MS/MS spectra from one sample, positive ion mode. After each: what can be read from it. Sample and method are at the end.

{"id": 1, "z": "1+", "selected_ion_mz": 344.3167, "mzs": [134.1182, 116.1075, 326.3069, 98.0969, 344.3175, 269.2488], "intensities": [100, 72, 66, 21, 20, 14], "annotation": ["C6H16NO2+", "C6H14NO+", "C20H40NO2+ (loss of H2O)", "C6H12N+", "C20H42NO3+ precursor", "C17H33O2+ (loss of C3H9NO)"]}
ID: Likely formula C20H41NO3 ([M+H]+, ion C20H42NO3+). Likely class: Fatty Acyls. Retention 469 s.
Chance of each structure for C20H41NO3 [M+H]+: N,N-bis(2-hydroxypropyl)tetradecanamide, CCCCCCCCCCCCCC(=O)N(CC(C)O)CC(C)O (0.48); none of these (0.52)

{"id": 2, "z": "1+", "selected_ion_mz": 529.4009, "mzs": [184.0739, 104.1073, 529.4011, 511.3903, 258.1110, 346.3341], "intensities": [100, 57, 30, 10, 3, 3], "annotation": ["C9H12O4+•", "C5H14NO+", "C32H53N2O4+ precursor", "C32H51N2O3+ (loss of H2O)", "", ""]}
ID: The ion is best explained as C32H53N2O4+. Retention 473 s.

{"id": 3, "z": "1+", "selected_ion_mz": 522.3574, "mzs": [184.0740, 104.1073, 522.3572, 504.3466, 339.2906, 258.1111], "intensities": [100, 53, 15, 8, 3, 3], "annotation": ["C5H15NO4P+", "C5H14NO+", "C26H53NO7P+ precursor", "C26H51NO6P+ (loss of H2O)", "", ""]}
ID: Level 3: LPC 18:1 | C26H52NO7P | [M+H]+. Retention 475 s.

{"id": 4, "z": "1+", "selected_ion_mz": 357.3119, "mzs": [296.2960, 115.0870, 268.2647, 147.1135, 130.0868, 357.3120], "intensities": [100, 37, 15, 14, 13, 5], "annotation": ["C19H38NO+ (loss of CH3NO2)", "C5H11N2O+", "C17H34NO+ (loss of C3H7NO2)", "C6H15N2O2+", "C6H12NO2+", "C20H41N2O3+ precursor"]}
ID: Ion formula C20H41N2O3+; adduct and structure open. Retention 481 s.

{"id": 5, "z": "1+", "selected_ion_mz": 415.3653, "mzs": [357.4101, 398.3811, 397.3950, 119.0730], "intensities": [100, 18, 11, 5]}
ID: No confident match or formula. Retention 483 s.

{"id": 6, "z": "1+", "selected_ion_mz": 344.3168, "mzs": [134.1180, 116.1074, 326.3064, 344.3172, 269.2485, 98.0967], "intensities": [100, 83, 42, 37, 26, 11], "annotation": ["C6H16NO2+", "C6H14NO+", "C20H40NO2+ (loss of H2O)", "C20H42NO3+ precursor", "C17H33O2+ (loss of C3H9NO)", "C6H12N+"]}
ID: Likely formula C20H41NO3 ([M+H]+, ion C20H42NO3+). Retention 493 s.
Chance of each structure for C20H41NO3 [M+H]+: N,N-bis(2-hydroxypropyl)tetradecanamide, CCCCCCCCCCCCCC(=O)N(CC(C)O)CC(C)O (0.48); none of these (0.52)

{"id": 7, "z": "1+", "selected_ion_mz": 356.2803, "mzs": [156.1023, 241.2169, 174.1129, 128.1073, 356.2841, 328.2855, 183.1747], "intensities": [100, 16, 13, 10, 5, 3, 2], "annotation": ["C8H14NO2+", "C15H29O2+", "C8H16NO3+", "C7H14NO+", "C20H38NO4+ precursor", "", ""]}
ID: Ion formula C20H38NO4+; adduct and structure open. Retention 496 s.

{"id": 8, "z": "1+", "selected_ion_mz": 438.3801, "mzs": [133.0865, 239.1500, 177.1128, 151.0969, 266.2853, 195.1235, 421.3536, 97.1014, 111.1173, 117.0913, 284.2975, 183.2120, 192.1750, 113.1330, 271.2628, 99.1176, 127.1491], "intensities": [100, 27, 21, 9, 9, 7, 6, 6, 4, 4, 4, 3, 3, 3, 3, 3, 2], "annotation": ["", "C10H23O6+", "", "C6H15O4+", "", "C8H19O5+", "C23H49O6+ (loss of NH3)", "C7H13+", "", "", "", "", "", "", "", "", ""]}
ID: Likely formula C23H48O6 ([M+NH4]+, ion C23H52NO6+). Retention 504 s.
Chance of each structure for C23H48O6 [M+NH4]+: 2-[2-[2-[2-(2-tridecoxyethoxy)ethoxy]ethoxy]ethoxy]ethanol, CCCCCCCCCCCCCOCCOCCOCCOCCOCCO (0.21); none of these (0.79)

{"id": 9, "z": "1+", "selected_ion_mz": 464.3146, "mzs": [292.3013, 310.3119, 464.3135, 446.3047, 390.2784, 155.0113], "intensities": [100, 38, 24, 17, 13, 4], "annotation": ["C20H38N+", "C20H40NO+", "C23H47NO6P+ precursor", "C23H45NO5P+ (loss of H2O)", "C20H41NO4P+ (loss of C3H6O2)", ""]}
ID: Lipid LPE O-18:2 (C23H46NO6P, [M+H]+); chains and positions are not fixed. Retention 530 s.

{"id": 10, "z": "1+", "selected_ion_mz": 452.3962, "mzs": [133.0864, 239.1498, 177.1127, 151.0968, 435.3702, 195.1231, 280.3006, 97.1012, 117.0916, 285.2829, 127.1486, 111.1171, 298.3129, 197.2270, 99.1174], "intensities": [100, 32, 20, 10, 8, 6, 5, 4, 4, 4, 3, 3, 3, 2, 2], "annotation": ["", "C10H23O6+", "", "C6H15O4+", "C24H51O6+ (loss of NH3)", "C8H19O5+", "", "C7H13+", "C6H13O2+", "", "", "", "", "", ""]}
ID: Likely formula C24H50O6 ([M+NH4]+, ion C24H54NO6+). Likely class: Organooxygen compounds. Retention 554 s.
Chance of each structure for C24H50O6 [M+NH4]+: CCCCCCCCCCCCCCOCCOCCOCCOCCOCCO (0.55); none of these (0.45)

{"id": 11, "z": "1+", "selected_ion_mz": 524.3730, "mzs": [184.0739, 104.1073, 524.3727, 506.3621, 341.3060, 258.1109], "intensities": [100, 57, 29, 10, 3, 3], "annotation": ["C5H15NO4P+", "C5H14NO+", "C26H55NO7P+ precursor", "C26H53NO6P+ (loss of H2O)", "", ""]}
ID: LPC 18:0, C26H54NO7P, [M+H]+; lysophosphatidylcholine by its class-specific fragments. Retention 555 s.

{"id": 12, "z": "1+", "selected_ion_mz": 642.5168, "mzs": [133.0864, 177.1128, 117.0914, 97.1015, 111.1172, 299.2963, 131.0709, 221.1399, 99.1171, 113.1325, 211.2427, 135.1021, 127.1491], "intensities": [100, 27, 10, 7, 5, 4, 3, 3, 3, 3, 3, 2, 2], "annotation": ["C6H13O3+", "C8H17O4+", "C6H13O2+", "C7H13+", "C8H15+", "", "", "", "", "", "", "", ""]}
ID: Likely formula C33H68O10 ([M+NH4]+, ion C33H72NO10+). Likely class: Organooxygen compounds. Retention 566 s.
Chance of each structure for C33H68O10 [M+NH4]+: CCCCCCCCCCCCCCCOCCOCCOCCOCCOCCOCCOCCOCCOCCO (0.30); CCCCCCCCC(C)CCCCCOCCOCCOCCOCCOCCOCCOCCOCCOCCO (in silico) (0.03); none of these (0.67)

{"id": 13, "z": "1+", "selected_ion_mz": 372.3482, "mzs": [134.1180, 116.1074, 354.3379, 372.3484, 98.0968, 297.2799], "intensities": [100, 68, 68, 23, 21, 13], "annotation": ["C6H16NO2+", "C6H14NO+", "C22H44NO2+ (loss of H2O)", "C22H46NO3+ precursor", "C6H12N+", "C19H37O2+ (loss of C3H9NO)"]}
ID: Likely formula C22H45NO3 ([M+H]+, ion C22H46NO3+). Likely class: Fatty Acyls. Retention 569 s.
Chance of each structure for C22H45NO3 [M+H]+: N,N-bis(2-hydroxypropyl)hexadecanamide, CCCCCCCCCCCCCCCC(=O)N(CC(C)O)CC(C)O (0.47); none of these (0.53)

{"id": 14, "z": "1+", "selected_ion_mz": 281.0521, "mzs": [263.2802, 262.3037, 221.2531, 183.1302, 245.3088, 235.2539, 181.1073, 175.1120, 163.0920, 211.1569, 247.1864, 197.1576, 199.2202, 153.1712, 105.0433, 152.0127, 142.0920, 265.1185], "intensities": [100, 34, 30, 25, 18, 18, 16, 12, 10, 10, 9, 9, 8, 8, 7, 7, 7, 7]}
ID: Unknown. Retention 605 s.

{"id": 15, "z": "1+", "selected_ion_mz": 466.4115, "mzs": [133.0863, 239.1497, 177.1126, 294.3174, 151.0970, 195.1230, 449.3851, 312.3263, 97.1015, 99.1173, 117.0919, 127.1488, 448.3237, 111.1172, 243.2837], "intensities": [100, 36, 17, 13, 13, 8, 8, 6, 6, 4, 3, 3, 3, 3, 2], "annotation": ["", "C10H23O6+", "", "", "C6H15O4+", "C8H19O5+", "C25H53O6+ (loss of NH3)", "", "C7H13+", "", "", "", "", "", ""]}
ID: Likely formula C25H52O6 ([M+NH4]+, ion C25H56NO6+). Likely class: Organooxygen compounds. Retention 611 s.
Chance of each structure for C25H52O6 [M+NH4]+: CCCCCCCCCCCCCCCOCCOCCOCCOCCOCCO (0.44); none of these (0.56)

{"id": 16, "z": "1+", "selected_ion_mz": 466.3306, "mzs": [294.3165, 312.3272, 466.3307, 448.3200, 392.2935, 155.0110], "intensities": [100, 39, 23, 19, 12, 3], "annotation": ["C20H40N+", "C20H42NO+", "C23H49NO6P+ precursor", "C23H47NO5P+ (loss of H2O)", "C20H43NO4P+ (loss of C3H6O2)", ""]}
ID: Likely formula C23H48NO6P ([M+H]+, ion C23H49NO6P+). Likely class: Glycerophospholipids. Retention 620 s.

{"id": 17, "z": "1+", "selected_ion_mz": 524.4537, "mzs": [133.0864, 177.1127, 283.1761, 195.1226, 97.1011, 239.1498, 507.4269, 184.0729, 117.0908, 225.2572, 99.1170, 221.1380, 288.6805, 313.3091, 463.2563, 287.0666, 282.0779, 322.9699], "intensities": [100, 27, 13, 10, 6, 6, 5, 5, 4, 4, 4, 4, 3, 3, 3, 3, 2, 2], "annotation": ["", "", "C12H27O7+", "C8H19O5+", "C7H13+", "C10H23O6+", "C28H59O7+ (loss of NH3)", "", "C6H13O2+", "", "C7H15+", "", "", "", "", "", "", ""]}
ID: Likely formula C28H58O7 ([M+NH4]+, ion C28H62NO7+). Likely class: Organooxygen compounds. Retention 663 s.
Chance of each structure for C28H58O7 [M+NH4]+: CCCCCCCCCCCCCCCCOCCOCCOCCOCCOCCOCCO (0.47); none of these (0.53)

{"id": 18, "z": "1+", "selected_ion_mz": 634.4540, "mzs": [133.0863, 291.2330, 247.2072, 177.1117, 121.0654, 165.0919, 147.0810, 191.1069, 263.0132, 354.2468, 317.6605, 441.0205, 103.9255, 248.2873, 131.0716, 284.8629, 287.1400, 606.1039], "intensities": [100, 75, 36, 23, 16, 13, 11, 6, 6, 6, 6, 6, 6, 6, 6, 6, 6, 6], "annotation": ["C6H13O3+", "C19H31O2+", "C17H27O+", "", "C8H9O+", "C10H13O2+", "C10H11O+", "C12H15O2+", "", "", "", "", "", "", "C6H11O3+", "", "", ""]}
ID: Nonoxynol-9, CCCCCCCCCc1ccc(OCCOCCOCCOCCOCCOCCOCCOCCOCCO)cc1 or a close isomer (C33H60O10, [M+NH4]+). Likely class: Phenol ethers. Retention 673 s.
Chance of each structure for C33H60O10 [M+NH4]+: Nonoxynol-9, CCCCCCCCCc1ccc(OCCOCCOCCOCCOCCOCCOCCOCCOCCO)cc1 (0.32); CCC(C)CC(C)(CC)c1ccc(OCCOCCOCCOCCOCCOCCOCCOCCOCCO)cc1 (0.06); CCC(C)CCC(CC)c1ccc(OCCOCCOCCOCCOCCOCCOCCOCCOCCO)cc1 (0.05); CCCCCCC(C)(C)c1ccc(OCCOCCOCCOCCOCCOCCOCCOCCOCCO)cc1 (0.04); none of these (0.53)

{"id": 19, "z": "1+", "selected_ion_mz": 552.4041, "mzs": [184.0737, 104.1072, 552.4080, 534.3932, 258.1099, 369.3382], "intensities": [100, 50, 22, 13, 2, 2], "annotation": ["C5H15NO4P+", "C5H14NO+", "C28H59NO7P+ precursor", "C28H57NO6P+ (loss of H2O)", "", ""]}
ID: lysophosphatidylcholine; LPC 20:0; C28H58NO7P; [M+H]+. Retention 678 s.

{"id": 20, "z": "1+", "selected_ion_mz": 400.3795, "mzs": [134.1180, 116.1073, 382.3691, 400.3796, 98.0967, 325.3110], "intensities": [100, 72, 61, 23, 21, 13], "annotation": ["C6H16NO2+", "C6H14NO+", "C24H48NO2+ (loss of H2O)", "C24H50NO3+ precursor", "C6H12N+", "C21H41O2+ (loss of C3H9NO)"]}
ID: Likely formula C24H49NO3 ([M+H]+, ion C24H50NO3+). Likely class: Fatty Acyls. Retention 703 s.
Chance of each structure for C24H49NO3 [M+H]+: N,N-bis(2-hydroxypropyl)octadecanamide, CCCCCCCCCCCCCCCCCC(=O)N(CC(C)O)CC(C)O (0.23); none of these (0.77)

{"id": 21, "z": "1+", "selected_ion_mz": 730.5480, "mzs": [536.5046, 310.3117, 244.2278, 292.3005, 518.4922, 133.0858, 184.0739, 554.5170, 712.5431, 536.4423, 128.9537, 248.1582, 328.3229], "intensities": [100, 15, 13, 12, 9, 5, 4, 4, 3, 3, 2, 2, 2], "annotation": ["C34H66NO3+", "C20H40NO+", "C14H30NO2+", "C20H38N+", "", "", "", "", "", "", "", "", ""]}
ID: Likely formula C40H75NO10 ([M+H]+, ion C40H76NO10+). Retention 737 s.
Chance of each structure for C40H75NO10 [M+H]+: CCCCCCC=CCCCCCCCCCC(O)C(COC1OC(C(=O)O)C(O)C(O)C1O)NC(=O)C(O)CCCCCCCCCCCC (0.45); none of these (0.55)

{"id": 22, "z": "1+", "selected_ion_mz": 494.3620, "mzs": [322.3478, 340.3584, 494.3616, 476.3510, 420.3250, 155.0110], "intensities": [100, 41, 25, 19, 13, 5], "annotation": ["C22H44N+", "C22H46NO+", "C25H53NO6P+ precursor", "C25H51NO5P+ (loss of H2O)", "C22H47NO4P+ (loss of C3H6O2)", "C3H8O5P+"]}
ID: Lipid LPE O-20:1 (C25H52NO6P, [M+H]+); chains and positions are not fixed. Retention 747 s.

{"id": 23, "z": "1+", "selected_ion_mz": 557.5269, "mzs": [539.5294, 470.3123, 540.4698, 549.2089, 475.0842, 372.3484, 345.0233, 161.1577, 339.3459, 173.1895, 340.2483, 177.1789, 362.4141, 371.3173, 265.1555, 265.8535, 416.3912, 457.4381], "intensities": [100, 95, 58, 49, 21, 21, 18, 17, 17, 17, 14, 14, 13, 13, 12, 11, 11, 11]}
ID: Unknown. Retention 775 s.

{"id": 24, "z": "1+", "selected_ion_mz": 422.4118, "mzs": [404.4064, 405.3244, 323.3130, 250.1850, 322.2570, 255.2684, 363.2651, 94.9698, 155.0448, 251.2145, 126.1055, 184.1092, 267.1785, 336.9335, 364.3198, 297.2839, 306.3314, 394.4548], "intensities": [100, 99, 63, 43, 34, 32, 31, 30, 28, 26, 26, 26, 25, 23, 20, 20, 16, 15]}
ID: No confident match or formula. Retention 778 s.

{"id": 25, "z": "1+", "selected_ion_mz": 330.3376, "mzs": [269.2838, 263.2303, 313.2383], "intensities": [100, 3, 2], "annotation": ["C18H37O+ (loss of C2H7NO)", "", ""]}
ID: Ion formula C20H44NO2+; adduct and structure open. Retention 795 s.
Chance of each structure for C20H40O2 [M+NH4]+: eicosanoate, CCCCCCCCCCCCCCCCCCCC(=O)O (0.30); ethyl stearate, CCCCCCCCCCCCCCCCCC(=O)OCC (0.08); [3-methyl-3-(4,8,12-trimethyltridecyl)oxiran-2-yl]methanol, CC(C)CCCC(C)CCCC(C)CCCC1(C)OC1CO (0.08); Decyl decanoate, CCCCCCCCCCOC(=O)CCCCCCCCC (0.04); none of these (0.50)

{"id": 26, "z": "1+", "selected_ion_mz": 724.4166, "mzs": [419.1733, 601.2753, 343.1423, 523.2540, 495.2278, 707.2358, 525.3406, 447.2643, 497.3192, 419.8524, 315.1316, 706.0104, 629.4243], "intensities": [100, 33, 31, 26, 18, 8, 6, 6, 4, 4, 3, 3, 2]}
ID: Unknown. Retention 797 s.

{"id": 27, "z": "1+", "selected_ion_mz": 338.3426, "mzs": [338.3429, 321.3164, 303.3058, 97.1015, 111.1172, 114.0917, 128.1075, 135.1174, 109.1016, 95.0858, 149.1331, 100.0761, 142.1233, 121.1015, 156.1390, 123.1174, 170.1547, 163.1487], "intensities": [100, 17, 16, 9, 7, 7, 5, 5, 5, 5, 5, 4, 4, 4, 4, 3, 3, 3], "annotation": ["C22H44NO+ precursor", "C22H41O+ (loss of NH3)", "C22H39+ (loss of H2O + NH3)", "C7H13+", "C8H15+", "C6H12NO+", "C7H14NO+", "C10H15+", "C8H13+", "C7H11+", "C11H17+", "C5H10NO+", "C8H16NO+", "C9H13+", "C9H18NO+", "C9H15+", "C10H20NO+", "C12H19+"]}
ID: [M+H]+ of FA 22:1 amide, C22H43NO; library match, given at the level the spectrum supports. Belongs to fatty acid amide. Retention 825 s.

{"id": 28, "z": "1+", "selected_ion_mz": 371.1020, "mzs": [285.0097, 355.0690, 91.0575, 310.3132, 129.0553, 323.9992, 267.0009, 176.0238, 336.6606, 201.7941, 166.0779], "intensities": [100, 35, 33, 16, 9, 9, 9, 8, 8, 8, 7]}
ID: Not annotated. Retention 861 s.

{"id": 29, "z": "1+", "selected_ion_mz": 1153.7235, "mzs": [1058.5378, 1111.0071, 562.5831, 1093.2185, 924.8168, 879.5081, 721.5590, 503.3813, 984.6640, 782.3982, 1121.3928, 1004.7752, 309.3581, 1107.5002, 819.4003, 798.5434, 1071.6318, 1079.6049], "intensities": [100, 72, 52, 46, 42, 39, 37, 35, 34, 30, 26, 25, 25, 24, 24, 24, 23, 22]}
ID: Unassigned. Retention 863 s.

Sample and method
Organism or sample type: Homo sapiens
MS platform: LTQ Orbitrap Velos
Study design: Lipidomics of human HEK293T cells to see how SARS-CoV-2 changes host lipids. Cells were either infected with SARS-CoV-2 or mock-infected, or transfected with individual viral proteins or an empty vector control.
Strain: HEK293T
Treatment: GFP plasmid
Time: 48 h
Material: cells
Study: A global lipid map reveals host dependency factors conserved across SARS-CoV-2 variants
